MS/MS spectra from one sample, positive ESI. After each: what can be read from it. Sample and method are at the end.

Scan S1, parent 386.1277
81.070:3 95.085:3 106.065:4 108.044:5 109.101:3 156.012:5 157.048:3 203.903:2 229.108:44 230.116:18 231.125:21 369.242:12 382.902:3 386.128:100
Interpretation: Ion C18H20N5O3S+, likely [M+H]+ of C18H19N5O3S; structure open. Class: Benzene and substituted derivatives. Retention 309 s.
Peak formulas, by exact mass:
81.070 = C6H9+
95.085 = C7H11+
106.065 = C7H8N+
108.044 = C6H6NO+
109.101 = C8H13+
156.012 = C6H6NO2S+
229.108 = C12H13N4O+ loss of C6H7NO2S
230.116 = C12H14N4O+•
231.125 = C12H15N4O+ loss of C6H5NO2S
386.128 = precursor

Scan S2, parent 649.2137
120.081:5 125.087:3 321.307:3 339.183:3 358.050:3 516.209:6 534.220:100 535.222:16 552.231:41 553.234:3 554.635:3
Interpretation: Not annotated. Retention 215 s.

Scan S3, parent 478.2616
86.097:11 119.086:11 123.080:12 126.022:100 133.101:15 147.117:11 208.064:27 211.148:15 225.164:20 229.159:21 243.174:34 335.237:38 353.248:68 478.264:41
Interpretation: The ion is C26H40NO5S+. Class: Steroids and steroid derivatives. Retention 214 s.
Peak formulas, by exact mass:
86.097 = C5H12N+
119.086 = C9H11+
123.080 = C8H11O+
126.022 = C2H8NO3S+
133.101 = C10H13+
147.117 = C11H15+
208.064 = C7H14NO4S+
211.148 = C16H19+
225.164 = C17H21+
229.159 = C16H21O+
243.174 = C17H23O+
335.237 = C24H31O+ loss of C2H9NO4S
353.248 = C24H33O2+ loss of C2H7NO3S
478.264 = precursor

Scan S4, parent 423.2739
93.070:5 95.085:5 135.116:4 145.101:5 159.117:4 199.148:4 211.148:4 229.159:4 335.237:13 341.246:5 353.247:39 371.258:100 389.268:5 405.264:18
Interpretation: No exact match. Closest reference: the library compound, CC(CCC(=O)OCC=CCO)C1CCC2C3C(=O)C(O)C4CC(O)CCC4(C)C3CCC12C ([M+H]+ 477.3211), shifted by -54.0470 (-C4H6). 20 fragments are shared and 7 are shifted. That gives C24H38O6 ([M+H]+). The formula is firmer than the structure. Retention 294 s.
Peak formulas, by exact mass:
93.070 = C7H9+
95.085 = C7H11+
135.116 = C10H15+
145.101 = C11H13+
159.117 = C12H15+
199.148 = C15H19+
211.148 = C16H19+
405.264 = C24H37O5+ loss of H2O

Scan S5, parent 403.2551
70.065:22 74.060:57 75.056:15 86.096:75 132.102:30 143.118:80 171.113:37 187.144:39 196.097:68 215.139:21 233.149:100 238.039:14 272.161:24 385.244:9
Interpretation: Ion C18H35N4O6+, likely [M+H]+ of C18H34N4O6; structure open. Retention 171 s.
Peak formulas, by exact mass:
70.065 = C4H8N+
74.060 = C3H8NO+
75.056 = C2H7N2O+
86.096 = C5H12N+
132.102 = C6H14NO2+
143.118 = C7H15N2O+
171.113 = C8H15N2O2+
187.144 = C9H19N2O2+
196.097 = C10H14NO3+
215.139 = C10H19N2O3+ loss of C8H16N2O3
233.149 = C10H21N2O4+ loss of C8H14N2O2
272.161 = C12H22N3O4+ loss of C6H13NO2
385.244 = C18H33N4O5+ loss of H2O

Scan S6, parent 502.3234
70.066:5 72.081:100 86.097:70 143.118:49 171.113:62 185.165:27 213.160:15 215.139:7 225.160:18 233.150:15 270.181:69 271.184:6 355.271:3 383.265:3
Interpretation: Ion C23H44N5O7+, likely [M+H]+ of C23H43N5O7; structure open. Class: Carboxylic acids and derivatives. Retention 167 s.
Peak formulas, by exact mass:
70.066 = C4H8N+
72.081 = C4H10N+
86.097 = C5H12N+
143.118 = C7H15N2O+
171.113 = C8H15N2O2+
185.165 = C10H21N2O+
213.160 = C11H21N2O2+
215.139 = C10H19N2O3+
225.160 = C12H21N2O2+
233.150 = C10H21N2O4+
270.181 = C13H24N3O3+

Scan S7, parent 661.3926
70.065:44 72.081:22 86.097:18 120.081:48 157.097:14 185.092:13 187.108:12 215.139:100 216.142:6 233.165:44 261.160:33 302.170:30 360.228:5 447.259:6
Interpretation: Ion C33H53N6O8+, likely [M+H]+ of C33H52N6O8; structure open. Class: Polypeptides. Retention 203 s.
Ranked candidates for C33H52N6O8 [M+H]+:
CC(C)CC(NC(=O)C(N)Cc1ccccc1)C(=O)NC(C(=O)NC(CO)C(=O)N1CCCC1C(=O)NC(C(=O)O)C(C)C)C(C)C (in silico): 0.14
other: 0.86
Peak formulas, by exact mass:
70.065 = C4H8N+
72.081 = C4H10N+
86.097 = C5H12N+
120.081 = C8H10N+
157.097 = C7H13N2O2+
185.092 = C8H13N2O3+
187.108 = C8H15N2O3+
215.139 = C10H19N2O3+
233.165 = C14H21N2O+
261.160 = C15H21N2O2+
302.170 = C13H24N3O5+
360.228 = C20H30N3O3+
447.259 = C23H35N4O5+

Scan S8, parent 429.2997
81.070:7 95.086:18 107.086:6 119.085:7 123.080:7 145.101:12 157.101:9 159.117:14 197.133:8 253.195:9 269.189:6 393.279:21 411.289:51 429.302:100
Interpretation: Level 3: related to the [M+H-2H2O]+ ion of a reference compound, CC(CCCC(C)C1CCC2C3C(O)CC4CC(O)C(O)CC4(C)C3CC(O)C12C)C(=O)O, with -H2 (-2.0157 Da). (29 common, 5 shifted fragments) Ion formula C27H41O4+. The formula is firmer than the structure. Retention 261 s.
Peak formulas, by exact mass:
95.086 = C7H11+
107.086 = C8H11+
119.085 = C9H11+
145.101 = C11H13+
157.101 = C12H13+
159.117 = C12H15+
197.133 = C15H17+
253.195 = C19H25+ loss of C8H16O4
269.189 = C19H25O+ loss of C8H16O3
393.279 = C27H37O2+ loss of 2 H2O
411.289 = C27H39O3+ loss of H2O
429.302 = precursor

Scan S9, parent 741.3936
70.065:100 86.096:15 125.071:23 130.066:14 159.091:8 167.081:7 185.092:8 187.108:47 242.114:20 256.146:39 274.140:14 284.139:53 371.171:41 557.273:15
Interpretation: Ion C36H53N8O9+, likely [M+H]+ of C36H52N8O9; structure open. Class: Polypeptides. Retention 201 s.
Peak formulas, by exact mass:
70.065 = C4H8N+
86.096 = C5H12N+
125.071 = C6H9N2O+
130.066 = C9H8N+
159.091 = C10H11N2+
167.081 = C8H11N2O2+
185.092 = C8H13N2O3+
187.108 = C8H15N2O3+
242.114 = C10H16N3O4+
256.146 = C17H20O2+•
284.139 = C16H18N3O2+

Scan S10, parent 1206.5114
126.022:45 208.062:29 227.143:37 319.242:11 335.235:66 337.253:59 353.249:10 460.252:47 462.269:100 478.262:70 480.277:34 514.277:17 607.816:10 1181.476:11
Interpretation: No confident match or formula. Retention 220 s.

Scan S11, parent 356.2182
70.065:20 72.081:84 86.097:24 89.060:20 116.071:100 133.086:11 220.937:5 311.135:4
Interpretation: Ion C17H30N3O5+, likely [M+H]+ of C17H29N3O5; structure open. Class: Carboxylic acids and derivatives. Retention 191 s.
Peak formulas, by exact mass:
70.065 = C4H8N+
72.081 = C4H10N+
86.097 = C5H12N+
116.071 = C5H10NO2+

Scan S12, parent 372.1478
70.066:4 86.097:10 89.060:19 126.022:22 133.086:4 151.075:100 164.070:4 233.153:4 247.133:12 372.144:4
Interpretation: Ion C17H26NO6S+, likely [M+H]+ of C17H25NO6S; structure open. Class: Benzopyrans. Retention 196 s.
Ranked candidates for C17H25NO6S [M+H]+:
Cc1c(O)cc2c(c1C)OC(C)(CCC(=O)NCCS(=O)(=O)O)CC2 (in silico): 0.17
other: 0.83
Peak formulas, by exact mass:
86.097 = C5H12N+
89.060 = C4H9O2+
126.022 = C2H8NO3S+
151.075 = C9H11O2+
247.133 = C15H19O3+ loss of C2H7NO3S
372.144 = precursor

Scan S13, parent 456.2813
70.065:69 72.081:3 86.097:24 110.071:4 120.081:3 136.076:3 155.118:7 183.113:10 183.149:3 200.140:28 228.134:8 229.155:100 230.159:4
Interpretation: The ion is C21H38N5O6+. Class: Polypeptides. Retention 181 s.
Peak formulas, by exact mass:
70.065 = C4H8N+
86.097 = C5H12N+
155.118 = C8H15N2O+
183.113 = C9H15N2O2+
200.140 = C9H18N3O2+
228.134 = C10H18N3O3+
229.155 = C11H21N2O3+

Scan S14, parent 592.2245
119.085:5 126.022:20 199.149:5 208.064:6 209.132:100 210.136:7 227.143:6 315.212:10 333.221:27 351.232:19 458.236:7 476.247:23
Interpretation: The ion is C26H42NO10S2+. Class: Steroids and steroid derivatives. Retention 209 s.
Peak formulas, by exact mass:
119.085 = C9H11+
126.022 = C2H8NO3S+
199.149 = C15H19+
208.064 = C7H14NO4S+
209.132 = C16H17+
227.143 = C16H19O+
315.212 = C24H27+
333.221 = C24H29O+
351.232 = C24H31O2+

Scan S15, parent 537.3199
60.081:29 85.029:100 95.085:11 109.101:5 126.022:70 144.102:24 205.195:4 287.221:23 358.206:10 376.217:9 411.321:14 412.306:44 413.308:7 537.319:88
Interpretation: Ion C25H49N2O8S+, likely [M+H]+ of C25H48N2O8S; structure open. Class: Fatty Acyls. Retention 262 s.
Ranked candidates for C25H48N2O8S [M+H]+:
C[N+](C)(C)CC(CC(=O)[O-])OC(=O)CCCCCCCCCCCCCCC(=O)NCCS(=O)(=O)O (in silico): 0.21
other: 0.79
Peak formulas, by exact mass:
60.081 = C3H10N+
85.029 = C4H5O2+
95.085 = C7H11+
109.101 = C8H13+
126.022 = C2H8NO3S+
144.102 = C7H14NO2+
205.195 = C15H25+
287.221 = C16H31O4+
411.321 = C23H43N2O4+ loss of C2H6O4S
412.306 = C23H42NO5+ loss of C2H7NO3S
537.319 = precursor

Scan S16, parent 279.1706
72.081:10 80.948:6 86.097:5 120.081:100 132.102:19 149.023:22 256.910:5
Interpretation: The ion is C15H23N2O3+. Class: Carboxylic acids and derivatives. May be an in-source fragment. Retention 178 s.
Peak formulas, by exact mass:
72.081 = C4H10N+
86.097 = C5H12N+ loss of C10H11NO3
120.081 = C8H10N+ loss of C7H13NO3
132.102 = C6H14NO2+ loss of C9H9NO
149.023 = C8H5O3+ loss of C7H18N2

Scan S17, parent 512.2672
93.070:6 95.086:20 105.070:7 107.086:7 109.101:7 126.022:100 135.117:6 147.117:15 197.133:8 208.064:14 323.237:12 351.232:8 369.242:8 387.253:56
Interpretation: Level 3: related to the [M+H-2H2O]+ ion of taurohyocholic acid, CC(CCC(=O)NCCS(=O)(=O)O)C1CCC2C3C(O)C(O)C4CC(O)CCC4(C)C3CCC12C, with +O2 (+31.9898 Da). (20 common, 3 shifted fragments) Ion formula C26H42NO7S+. The scaffold is a hypothesis. Retention 238 s.
Peak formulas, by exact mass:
93.070 = C7H9+
95.086 = C7H11+
105.070 = C8H9+
107.086 = C8H11+
109.101 = C8H13+
126.022 = C2H8NO3S+
135.117 = C10H15+
147.117 = C11H15+
208.064 = C7H14NO4S+
351.232 = C24H31O2+ loss of C2H11NO5S
369.242 = C24H33O3+ loss of C2H9NO4S
387.253 = C24H35O4+ loss of C2H7NO3S

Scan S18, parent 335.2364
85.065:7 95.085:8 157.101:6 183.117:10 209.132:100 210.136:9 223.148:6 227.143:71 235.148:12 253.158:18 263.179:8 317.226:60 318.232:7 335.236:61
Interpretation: Best ion formula, uncertain: C24H31O+. Retention 279 s.
Peak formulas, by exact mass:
85.065 = C5H9O+
95.085 = C7H11+
157.101 = C12H13+ loss of C12H18O
183.117 = C14H15+ loss of C10H16O
209.132 = C16H17+ loss of C8H14O
223.148 = C17H19+ loss of C7H12O
227.143 = C16H19O+ loss of C8H12
235.148 = C18H19+ loss of C6H12O
253.158 = C18H21O+ loss of C6H10
263.179 = C20H23+ loss of C4H8O
317.226 = C24H29+ loss of H2O
335.236 = precursor

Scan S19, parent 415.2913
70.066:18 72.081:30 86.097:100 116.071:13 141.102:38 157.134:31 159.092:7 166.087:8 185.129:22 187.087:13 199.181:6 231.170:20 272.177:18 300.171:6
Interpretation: Ion C20H39N4O5+, likely [M+H]+ of C20H38N4O5; structure open. Class: Polypeptides. Retention 189 s.
Peak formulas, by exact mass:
70.066 = C4H8N+
72.081 = C4H10N+
86.097 = C5H12N+
116.071 = C5H10NO2+
141.102 = C7H13N2O+
157.134 = C8H17N2O+
159.092 = C10H11N2+
166.087 = C9H12NO2+
185.129 = C9H17N2O2+
187.087 = C11H11N2O+
199.181 = C11H23N2O+
231.170 = C11H23N2O3+ loss of C9H16N2O2
272.177 = C18H24O2+•

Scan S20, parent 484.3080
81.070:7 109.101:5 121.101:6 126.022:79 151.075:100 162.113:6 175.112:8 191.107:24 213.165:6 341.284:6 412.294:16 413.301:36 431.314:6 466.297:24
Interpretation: [M+H]+ of C26H45NO5S: Taurolithocholic acid, CC(CCC(=O)NCCS(=O)(=O)O)C1CCC2C3CCC4CC(O)CCC4(C)C3CCC12C, or an isomer much like it. Class: Steroids and steroid derivatives. Retention 316 s.
Ranked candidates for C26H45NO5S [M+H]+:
Taurolithocholic acid, CC(CCC(=O)NCCS(=O)(=O)O)C1CCC2C3CCC4CC(O)CCC4(C)C3CCC12C: 0.33
CC(CCC(=O)NCCS(=O)(=O)O)C1CCC2C3C(O)CC4CCCCC4(C)C3CCC12C: 0.08
CC(CCC(=O)NCCS(=O)(=O)O)C1CCC2C3CCC4CC(O)CCC4(C)C3CC(C)C12: 0.04
other: 0.55
Peak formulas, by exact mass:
81.070 = C6H9+
109.101 = C8H13+
121.101 = C9H13+
126.022 = C2H8NO3S+
151.075 = C9H11O2+
162.113 = C7H16NO3+
175.112 = C12H15O+
191.107 = C12H15O2+
341.284 = C24H37O+ loss of C2H9NO4S
466.297 = C26H44NO4S+ loss of H2O

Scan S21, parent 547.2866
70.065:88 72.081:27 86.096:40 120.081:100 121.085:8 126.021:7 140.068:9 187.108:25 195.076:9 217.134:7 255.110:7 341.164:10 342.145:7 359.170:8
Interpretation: Ion C26H39N6O7+, likely [M+H]+ of C26H38N6O7; structure open. Class: Polypeptides. Retention 198 s.
Peak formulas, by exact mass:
70.065 = C4H8N+
72.081 = C4H10N+
86.096 = C5H12N+
120.081 = C8H10N+
187.108 = C8H15N2O3+
195.076 = C9H11N2O3+
217.134 = C13H17N2O+
341.164 = C23H21N2O+
342.145 = C18H20N3O4+

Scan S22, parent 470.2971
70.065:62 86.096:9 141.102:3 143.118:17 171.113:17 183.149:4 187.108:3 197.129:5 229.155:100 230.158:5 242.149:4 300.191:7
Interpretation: Ion C22H40N5O6+, likely [M+H]+ of C22H39N5O6; structure open. Class: Polypeptides. Retention 180 s.
Peak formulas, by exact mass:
70.065 = C4H8N+
86.096 = C5H12N+
143.118 = C7H15N2O+
171.113 = C8H15N2O2+
197.129 = C10H17N2O2+
229.155 = C11H21N2O3+

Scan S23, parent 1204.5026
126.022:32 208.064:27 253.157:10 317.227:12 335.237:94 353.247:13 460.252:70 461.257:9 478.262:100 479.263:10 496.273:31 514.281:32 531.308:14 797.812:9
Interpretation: No annotation. Retention 219 s.

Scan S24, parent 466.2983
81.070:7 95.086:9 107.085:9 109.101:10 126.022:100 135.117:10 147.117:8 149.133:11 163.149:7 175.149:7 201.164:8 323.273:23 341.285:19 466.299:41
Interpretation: The ion is C26H44NO4S+. Class: Steroids and steroid derivatives. Co-elutes with S20, which gives this ion as a fragment: possibly formed in the source. Retention 315 s.
Peak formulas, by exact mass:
81.070 = C6H9+
95.086 = C7H11+
107.085 = C8H11+
109.101 = C8H13+
126.022 = C2H8NO3S+
135.117 = C10H15+
147.117 = C11H15+
149.133 = C11H17+
163.149 = C12H19+
201.164 = C15H21+
323.273 = C24H35+ loss of C2H9NO4S
341.285 = C24H37O+ loss of C2H7NO3S
466.299 = precursor

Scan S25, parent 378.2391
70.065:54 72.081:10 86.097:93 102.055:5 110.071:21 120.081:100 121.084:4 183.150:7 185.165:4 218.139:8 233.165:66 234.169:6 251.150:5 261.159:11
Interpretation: Ion C20H32N3O4+, likely [M+H]+ of C20H31N3O4; structure open. Retention 186 s.
Ranked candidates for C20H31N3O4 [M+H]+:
Ile-Phe-Val, CCC(C)C(N)C(=O)NC(Cc1ccccc1)C(=O)NC(C(=O)O)C(C)C: 0.23
Leu-Phe-Val, CC(C)CC(N)C(=O)NC(Cc1ccccc1)C(=O)NC(C(=O)O)C(C)C: 0.05
Leu-Val-Phe, CC(C)CC(N)C(=O)NC(C(=O)NC(Cc1ccccc1)C(=O)O)C(C)C: 0.04
other: 0.68
Peak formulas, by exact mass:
70.065 = C4H8N+
72.081 = C4H10N+
86.097 = C5H12N+
102.055 = C4H8NO2+
110.071 = C5H8N3+
120.081 = C8H10N+
183.150 = C10H19N2O+ loss of C10H13NO3
185.165 = C10H21N2O+ loss of C10H11NO3
218.139 = C10H20NO4+ loss of C10H12N2
233.165 = C14H21N2O+ loss of C6H11NO3
261.159 = C15H21N2O2+ loss of C5H11NO2

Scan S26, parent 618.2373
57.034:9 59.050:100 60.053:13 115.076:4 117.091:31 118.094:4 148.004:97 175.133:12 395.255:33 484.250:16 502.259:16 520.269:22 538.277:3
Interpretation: Ion C26H45NNaO10S2+, likely [M+Na]+ of C26H45NO10S2; structure open. Class: Steroids and steroid derivatives. Retention 315 s.
Peak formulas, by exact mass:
57.034 = C3H5O+
59.050 = C3H7O+
117.091 = C6H13O2+
148.004 = C2H7NNaO3S+
175.133 = C9H19O3+
484.250 = C25H40O7S+•
520.269 = C26H43NNaO6S+ loss of H2O4S

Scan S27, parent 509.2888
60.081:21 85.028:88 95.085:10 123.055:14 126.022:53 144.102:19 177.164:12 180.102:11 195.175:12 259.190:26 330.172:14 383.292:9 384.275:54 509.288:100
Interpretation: Ion C23H45N2O8S+, likely [M+H]+ of C23H44N2O8S; structure open. Class: Fatty Acyls. Retention 233 s.
Ranked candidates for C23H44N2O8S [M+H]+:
C[N+](C)(C)CC(CC(=O)[O-])OC(=O)CCCCCCCCCCCCC(=O)NCCS(=O)(=O)O (in silico): 0.22
other: 0.78
Peak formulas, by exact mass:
60.081 = C3H10N+
85.028 = C4H5O2+
95.085 = C7H11+
123.055 = C6H7N2O+
126.022 = C2H8NO3S+
144.102 = C7H14NO2+
177.164 = C13H21+
180.102 = C10H14NO2+
195.175 = C13H23O+
259.190 = C14H27O4+
330.172 = C16H28NO4S+ loss of C7H17NO4
384.275 = C21H38NO5+ loss of C2H7NO3S
509.288 = precursor

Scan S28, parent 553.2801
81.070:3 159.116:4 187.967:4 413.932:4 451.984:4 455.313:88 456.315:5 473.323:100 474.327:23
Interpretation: Ion C27H46NaO8S+, likely [M+Na]+ of C27H46O8S; structure open. Class: Steroids and steroid derivatives. Retention 262 s.
Peak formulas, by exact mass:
455.313 = C27H44NaO4+ loss of H2O4S
473.323 = C27H46NaO5+ loss of SO3

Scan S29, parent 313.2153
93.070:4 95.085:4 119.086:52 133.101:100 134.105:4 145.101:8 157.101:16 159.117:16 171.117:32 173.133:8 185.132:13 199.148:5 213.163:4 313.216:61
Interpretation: The ion is C21H29O2+. Retention 259 s.
Peak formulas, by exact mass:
119.086 = C9H11+ loss of C12H18O2
133.101 = C10H13+ loss of C11H16O2
145.101 = C11H13+ loss of C10H16O2
157.101 = C12H13+ loss of C9H16O2
159.117 = C12H15+ loss of C9H14O2
171.117 = C13H15+ loss of C8H14O2
173.133 = C13H17+ loss of C8H12O2
185.132 = C14H17+ loss of C7H12O2
199.148 = C15H19+ loss of C6H10O2
313.216 = precursor

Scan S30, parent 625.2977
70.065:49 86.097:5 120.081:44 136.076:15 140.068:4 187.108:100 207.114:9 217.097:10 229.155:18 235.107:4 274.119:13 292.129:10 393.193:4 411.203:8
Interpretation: Ion C31H41N6O8+, likely [M+H]+ of C31H40N6O8; structure open. Class: Polypeptides. Retention 187 s.
Ranked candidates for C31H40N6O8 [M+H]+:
CC(NC(=O)C1CCCN1C(=O)C(Cc1ccccc1)NC(=O)CNC(=O)C(CO)NC(=O)C(N)Cc1ccccc1)C(=O)O (in silico): 0.21
other: 0.79
Peak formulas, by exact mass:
70.065 = C4H8N+
86.097 = C5H12N+
120.081 = C8H10N+
136.076 = C8H10NO+
187.108 = C8H15N2O3+
207.114 = C11H15N2O2+
217.097 = C12H13N2O2+
229.155 = C11H21N2O3+
235.107 = C12H15N2O3+
274.119 = C14H16N3O3+
292.129 = C14H18N3O4+
411.203 = C22H27N4O4+

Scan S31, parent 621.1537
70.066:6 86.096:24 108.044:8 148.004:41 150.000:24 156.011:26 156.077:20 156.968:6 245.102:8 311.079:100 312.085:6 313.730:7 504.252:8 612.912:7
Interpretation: The ion is C24H29N8O8S2+. Class: Benzene and substituted derivatives. Retention 219 s.
Peak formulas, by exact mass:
70.066 = C4H8N+
86.096 = C5H12N+
108.044 = C6H6NO+
156.011 = C6H6NO2S+
156.077 = C6H10N3O2+

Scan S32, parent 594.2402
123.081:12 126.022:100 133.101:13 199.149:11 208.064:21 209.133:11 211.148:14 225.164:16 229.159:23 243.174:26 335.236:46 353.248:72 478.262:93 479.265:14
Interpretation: Ion C26H44NO10S2+, likely [M+H]+ of C26H43NO10S2; structure open. Class: Steroids and steroid derivatives. Retention 213 s.
Ranked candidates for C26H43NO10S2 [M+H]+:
CC(CCC(=O)NCCS(=O)(=O)O)C1CCC2C3C(OS(=O)(=O)O)CC4CC(=O)CCC4(C)C3CC(O)C12C (in silico): 0.08
CC(CCC(=O)NCCS(=O)(=O)O)C1CCC2C3C(O)C=C4CC(OS(=O)(=O)O)CCC4(C)C3CC(O)C12C: 0.07
CC(CCC(=O)NCCS(=O)(=O)O)C1CCC2C3C(O)CC4CC(=O)CCC4(C)C3CC(OS(=O)(=O)O)C12C (in silico): 0.06
other: 0.79
Peak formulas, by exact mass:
123.081 = C8H11O+
126.022 = C2H8NO3S+
133.101 = C10H13+
199.149 = C15H19+
208.064 = C7H14NO4S+
209.133 = C16H17+
211.148 = C16H19+
225.164 = C17H21+
229.159 = C16H21O+
243.174 = C17H23O+
335.236 = C24H31O+
353.248 = C24H33O2+

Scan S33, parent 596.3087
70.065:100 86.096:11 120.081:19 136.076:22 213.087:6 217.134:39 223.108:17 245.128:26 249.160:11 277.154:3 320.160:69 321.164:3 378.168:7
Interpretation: Ion C31H42N5O7+, likely [M+H]+ of C31H41N5O7; structure open. Class: Polypeptides. Retention 203 s.
Ranked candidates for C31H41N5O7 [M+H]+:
CCC(C)C(NC(=O)C(N)Cc1ccc(O)cc1)C(=O)N1CCCC1C(=O)NC(Cc1ccccc1)C(=O)NCC(=O)O (in silico): 0.16
CC(C)CC(NC(=O)C(N)Cc1ccc(O)cc1)C(=O)N1CCCC1C(=O)NC(Cc1ccccc1)C(=O)NCC(=O)O (in silico): 0.03
other: 0.81
Peak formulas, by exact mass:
70.065 = C4H8N+
86.096 = C5H12N+
120.081 = C8H10N+
136.076 = C8H10NO+
213.087 = C9H13N2O4+
217.134 = C13H17N2O+
223.108 = C11H15N2O3+
245.128 = C14H17N2O2+
249.160 = C14H21N2O2+
320.160 = C16H22N3O4+

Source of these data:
Source: Mus musculus
Acquired on: Q Exactive
Preparation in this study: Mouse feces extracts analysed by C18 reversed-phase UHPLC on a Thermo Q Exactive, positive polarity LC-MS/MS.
Run details: medium: high-fat diet; material: feces
Study: SEED - Fpr1
